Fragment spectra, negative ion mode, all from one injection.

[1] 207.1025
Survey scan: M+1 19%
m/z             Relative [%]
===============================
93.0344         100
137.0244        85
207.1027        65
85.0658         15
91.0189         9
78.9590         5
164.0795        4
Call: C12H15O3-; most likely C12H16O3 as [M-H]-. No structure assigned. Class: Benzene and substituted derivatives. Confidence 1.00. Elutes at 13.4 min. CE 40.
Ranked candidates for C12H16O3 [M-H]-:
- 0.32 Isoamyl salicylate, CC(C)CCOC(=O)c1ccccc1O
- 0.21 Amyl salicylate, CCCCCOC(=O)c1ccccc1O
- 0.04 2-methylbutyl 2-hydroxybenzoate, CCC(C)COC(=O)c1ccccc1O
- 0.43 other
Annotated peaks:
- m/z 207.1027 C12H15O3- (precursor)
- m/z 137.0244 C7H5O3- loss of C5H10
- m/z 93.0344 C6H5O- loss of C6H10O2
- m/z 85.0658 C5H9O- loss of C7H6O2

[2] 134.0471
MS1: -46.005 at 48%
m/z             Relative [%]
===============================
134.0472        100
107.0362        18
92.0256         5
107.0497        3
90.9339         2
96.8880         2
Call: Composition C5H4N5-; not identified further. Confidence 1.00. Elutes at 13.4 min. CE 40.
Annotated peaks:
- m/z 134.0472 C5H4N5- (precursor)
- m/z 107.0362 C4H3N4- loss of HCN
- m/z 92.0256 C4H2N3- loss of CH2N2

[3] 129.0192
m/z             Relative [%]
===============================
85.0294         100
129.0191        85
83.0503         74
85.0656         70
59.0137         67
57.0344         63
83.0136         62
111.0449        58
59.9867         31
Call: Composition C5H5O4-; not identified further. Confidence 0.98. Elutes at 13.5 min. CE 40.
Annotated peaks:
- m/z 129.0191 C5H5O4- (precursor)
- m/z 85.0294 C4H5O2- loss of CO2
- m/z 83.0136 C4H3O2- loss of CH2O2
- m/z 59.0137 C2H3O2- loss of C3H2O2
- m/z 57.0344 C3H5O- loss of C2O3

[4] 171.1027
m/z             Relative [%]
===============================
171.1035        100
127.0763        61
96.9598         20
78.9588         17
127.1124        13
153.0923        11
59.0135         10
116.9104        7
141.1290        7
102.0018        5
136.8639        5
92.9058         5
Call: Composition C9H15O3-; not identified further. Confidence 0.99. Elutes at 13.3 min. CE 40.
Annotated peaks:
- m/z 171.1035 C9H15O3- (precursor)
- m/z 153.0923 C9H13O2- loss of H2O
- m/z 127.1124 C8H15O- loss of CO2
- m/z 127.0763 C7H11O2- loss of C2H4O
- m/z 59.0135 C2H3O2- loss of C7H12O

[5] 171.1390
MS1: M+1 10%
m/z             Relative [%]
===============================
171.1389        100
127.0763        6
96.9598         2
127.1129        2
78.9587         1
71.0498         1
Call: C10H19O2-; most likely C10H20O2 as [M-H]-. No structure assigned. Confidence 0.99. Elutes at 13.4 min. CE 40.
Annotated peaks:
- m/z 171.1389 C10H19O2- (precursor)
- m/z 127.1129 C8H15O- loss of C2H4O
- m/z 127.0763 C7H11O2- loss of C3H8
- m/z 71.0498 C4H7O- loss of C6H12O

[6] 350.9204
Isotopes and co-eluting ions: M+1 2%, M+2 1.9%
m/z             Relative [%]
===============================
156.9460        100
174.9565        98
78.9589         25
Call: Unassigned. Elutes at 13.4 min. CE 40.

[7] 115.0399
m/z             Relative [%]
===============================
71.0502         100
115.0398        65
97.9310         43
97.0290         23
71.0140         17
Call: C5H7O3-; most likely C5H8O3 as [M-H]-. No structure assigned. Confidence 0.98. Elutes at 13.3 min. CE 40.
Ranked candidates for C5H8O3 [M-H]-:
- 0.37 Levulinic acid, CC(=O)CCC(=O)O
- 0.09 5-oxopentanoate, O=CCCCC(=O)O
- 0.04 2-Oxopentanoic acid, CCCC(=O)C(=O)O
- 0.50 other
Annotated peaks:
- m/z 115.0398 C5H7O3- (precursor)
- m/z 97.0290 C5H5O2- loss of H2O
- m/z 71.0502 C4H7O- loss of CO2
- m/z 71.0140 C3H3O2- loss of C2H4O

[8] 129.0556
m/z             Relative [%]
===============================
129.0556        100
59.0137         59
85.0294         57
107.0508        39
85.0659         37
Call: Composition C6H9O3-; not identified further. Confidence 0.99. Elutes at 13.4 min. CE 40.
Annotated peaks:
- m/z 129.0556 C6H9O3- (precursor)
- m/z 85.0659 C5H9O- loss of CO2
- m/z 85.0294 C4H5O2- loss of C2H4O
- m/z 59.0137 C2H3O2- loss of C4H6O

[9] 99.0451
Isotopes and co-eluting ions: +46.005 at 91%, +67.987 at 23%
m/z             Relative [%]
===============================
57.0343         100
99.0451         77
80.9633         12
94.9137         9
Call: C5H7O2-; most likely C5H8O2 as [M-H]-. No structure assigned. Confidence 0.97. Elutes at 13.5 min. CE 40.
Ranked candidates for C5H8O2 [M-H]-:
- 0.30 penta-1,4-diene-2,4-diol, C=C(O)CC(=C)O
- 0.70 other
Annotated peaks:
- m/z 99.0451 C5H7O2- (precursor)
- m/z 57.0343 C3H5O- loss of C2H2O

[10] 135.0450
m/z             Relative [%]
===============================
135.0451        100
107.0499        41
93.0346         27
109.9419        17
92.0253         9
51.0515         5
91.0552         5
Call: C8H7O2-; most likely C8H8O2 as [M-H]-. No structure assigned. Class: Benzene and substituted derivatives. Confidence 0.98. Elutes at 13.4 min. CE 40.
Ranked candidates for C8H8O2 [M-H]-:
- 0.14 Phenylacetic acid, O=C(O)Cc1ccccc1
- 0.14 2-Hydroxyacetophenone, O=C(CO)c1ccccc1
- 0.06 2'-Hydroxyacetophenone, CC(=O)c1ccccc1O
- 0.04 3-Hydroxyacetophenone, CC(=O)c1cccc(O)c1
- 0.03 Methyl benzoate, COC(=O)c1ccccc1
- 0.59 other
Annotated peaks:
- m/z 135.0451 C8H7O2- (precursor)
- m/z 107.0499 C7H7O- loss of CO
- m/z 93.0346 C6H5O- loss of C2H2O
- m/z 91.0552 C7H7- loss of CO2

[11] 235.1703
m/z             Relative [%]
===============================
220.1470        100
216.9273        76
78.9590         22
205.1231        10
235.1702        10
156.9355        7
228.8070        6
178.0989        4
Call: C15H23O2-; most likely C15H24O2 as [M-H]-. No structure assigned. Confidence 1.00. Elutes at 13.5 min. CE 40.
Ranked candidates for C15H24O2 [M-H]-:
- 0.41 2,6-di-tert-butyl-4-methoxyphenol, COc1cc(C(C)(C)C)c(O)c(C(C)(C)C)c1
- 0.17 2,5-Di-tert-butyl-4-methoxyphenol, COc1cc(C(C)(C)C)c(O)cc1C(C)(C)C
- 0.42 other
Annotated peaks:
- m/z 235.1702 C15H23O2- (precursor)
- m/z 220.1470 C14H20O2-•
- m/z 205.1231 C13H17O2- loss of C2H6

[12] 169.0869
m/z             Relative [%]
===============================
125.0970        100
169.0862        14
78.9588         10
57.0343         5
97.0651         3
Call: C9H13O3-; most likely C9H14O3 as [M-H]-. No structure assigned. Confidence 0.93. Elutes at 13.3 min. CE 40.
Annotated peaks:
- m/z 169.0862 C9H13O3- (precursor)
- m/z 125.0970 C8H13O- loss of CO2
- m/z 57.0343 C3H5O- loss of C6H8O2

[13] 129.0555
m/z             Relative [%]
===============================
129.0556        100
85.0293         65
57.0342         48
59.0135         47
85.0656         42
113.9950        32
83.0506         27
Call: Composition C6H9O3-; not identified further. Confidence 1.00. Elutes at 13.3 min. CE 40.
Annotated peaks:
- m/z 129.0556 C6H9O3- (precursor)
- m/z 85.0656 C5H9O- loss of CO2
- m/z 85.0293 C4H5O2- loss of C2H4O
- m/z 83.0506 C5H7O- loss of CH2O2
- m/z 59.0135 C2H3O2- loss of C4H6O
- m/z 57.0342 C3H5O- loss of C3H4O2

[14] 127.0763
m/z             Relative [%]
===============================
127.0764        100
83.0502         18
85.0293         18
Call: C7H11O2-; most likely C7H12O2 as [M-H]-. No structure assigned. Confidence 0.98. Elutes at 13.4 min. CE 40.
Annotated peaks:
- m/z 127.0764 C7H11O2- (precursor)
- m/z 85.0293 C4H5O2- loss of C3H6
- m/z 83.0502 C5H7O- loss of C2H4O

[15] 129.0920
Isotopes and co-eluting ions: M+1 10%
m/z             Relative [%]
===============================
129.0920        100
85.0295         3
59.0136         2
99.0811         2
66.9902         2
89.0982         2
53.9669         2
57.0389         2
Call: C7H13O2-; most likely C7H14O2 as [M-H]-. No structure assigned. Confidence 0.95. Elutes at 13.5 min. CE 40.
Ranked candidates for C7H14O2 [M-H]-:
- 0.15 pentyl acetate, CCCCCOC(C)=O
- 0.04 2-(3,3-dimethyloxiran-2-yl)propan-2-ol, CC(C)(O)C1OC1(C)C
- 0.81 other
Annotated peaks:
- m/z 129.0920 C7H13O2- (precursor)
- m/z 99.0811 C6H11O- loss of CH2O
- m/z 85.0295 C4H5O2- loss of C3H8
- m/z 59.0136 C2H3O2- loss of C5H10

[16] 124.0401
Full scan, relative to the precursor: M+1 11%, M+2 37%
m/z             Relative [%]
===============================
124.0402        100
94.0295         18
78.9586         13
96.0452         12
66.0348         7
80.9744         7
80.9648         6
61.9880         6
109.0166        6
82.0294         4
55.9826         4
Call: Composition C6H6NO2-; not identified further. Confidence 1.00. Elutes at 13.3 min. CE 40.
Annotated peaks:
- m/z 124.0402 C6H6NO2- (precursor)
- m/z 109.0166 C5H3NO2-•
- m/z 96.0452 C5H6NO- loss of CO
- m/z 94.0295 C5H4NO- loss of CH2O
- m/z 82.0294 C4H4NO- loss of C2H2O
- m/z 66.0348 C4H4N- loss of C2H2O2

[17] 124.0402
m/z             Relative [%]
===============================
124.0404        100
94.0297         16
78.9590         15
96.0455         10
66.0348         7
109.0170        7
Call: Composition C6H6NO2-; not identified further. Confidence 1.00. Elutes at 13.5 min. CE 40.
Annotated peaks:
- m/z 124.0404 C6H6NO2- (precursor)
- m/z 109.0170 C5H3NO2-•
- m/z 96.0455 C5H6NO- loss of CO
- m/z 94.0297 C5H4NO- loss of CH2O
- m/z 66.0348 C4H4N- loss of C2H2O2

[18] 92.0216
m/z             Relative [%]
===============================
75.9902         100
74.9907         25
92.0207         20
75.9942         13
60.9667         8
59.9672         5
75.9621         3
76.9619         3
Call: Unassigned. Elutes at 13.5 min. CE 40.

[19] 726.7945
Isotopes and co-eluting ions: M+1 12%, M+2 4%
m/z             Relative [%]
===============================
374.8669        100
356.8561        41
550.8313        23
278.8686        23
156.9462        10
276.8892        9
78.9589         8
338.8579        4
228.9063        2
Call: No confident match or formula. Elutes at 13.3 min. CE 40.

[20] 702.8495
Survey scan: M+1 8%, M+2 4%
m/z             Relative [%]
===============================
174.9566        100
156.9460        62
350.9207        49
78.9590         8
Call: No annotation. Elutes at 13.4 min. CE 40.

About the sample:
Instrument: Thermo Q Exactive HF-X Orbitrap
Preparation in this study: Tissue (10 mg) extracted in 80% methanol with heavy-labelled internal standards; HILIC ZIC-pHILIC pH 9; Q Exactive HF-X, positive/negative polarity switching, full MS; pooled QC injected regularly.
Run details: run type: pooled QC; method: data-dependent MS/MS, negative mode; material: Brain; chromatography: HILIC; SeQuant ZIC- pHILIC (150 x 2.1mm,5um)
Data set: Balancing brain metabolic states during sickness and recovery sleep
